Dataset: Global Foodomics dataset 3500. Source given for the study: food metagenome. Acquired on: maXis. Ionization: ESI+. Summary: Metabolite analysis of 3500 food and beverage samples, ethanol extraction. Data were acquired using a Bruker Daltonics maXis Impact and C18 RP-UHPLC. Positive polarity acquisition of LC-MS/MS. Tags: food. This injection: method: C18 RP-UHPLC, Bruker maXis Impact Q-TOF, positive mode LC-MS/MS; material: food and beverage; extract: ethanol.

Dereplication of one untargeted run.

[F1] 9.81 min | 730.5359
184.0732 : 806 "C5H15NO4P+"
239.2379 : 67 "C16H31O+"
245.2347 : 31
263.2315 : 41
313.2765 : 48
337.2764 : 63
339.2827 : 29
474.3809 : 46
496.3637 : 51
559.4702 : 45 "C36H63O4+"
575.5063 : 999
576.5108 : 355
577.5112 : 49
587.5149 : 29
601.5110 : 51
727.4907 : 204
727.9908 : 158
728.4962 : 530
728.9974 : 521
730.5434 : 80 "C40H77NO8P+ precursor"
-> PC 32:2, C40H76NO8P, [M+H]+; phosphatidylcholine by its class-specific fragments.

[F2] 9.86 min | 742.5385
81.0701 : 10
95.0858 : 22
109.1011 : 18
121.1003 : 14
123.1171 : 19
125.0003 : 16
135.1173 : 20
137.1335 : 12
163.1486 : 11
184.0732 : 999 "C5H15NO4P+"
185.0762 : 48
263.2375 : 27
265.2532 : 35
306.2797 : 417 "C20H36NO+"
307.2822 : 95
308.2937 : 140 "C20H38NO+"
309.2995 : 27
337.2739 : 38
338.2762 : 11
339.2901 : 24
575.5076 : 28
576.5041 : 11
599.5040 : 47 "C39H67O4+"
600.5096 : 15
601.5189 : 671 "C39H69O4+"
602.5228 : 320
603.5272 : 66
604.5321 : 16
-> Composition C41H77NO8P+; not identified further. Class: Glycerophospholipids.

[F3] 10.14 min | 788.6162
124.9984 : 19
184.0731 : 999 "C5H15NO4P+"
185.0759 : 86
186.0764 : 21
785.5233 : 12
785.5870 : 26
786.0401 : 13
786.5370 : 290
787.0404 : 273
788.6140 : 63 "C44H87NO8P+ precursor"
-> [M+H]+ of PC 36:1, C44H86NO8P (rule-based lipid annotation). Only the total of carbons and double bonds is known.
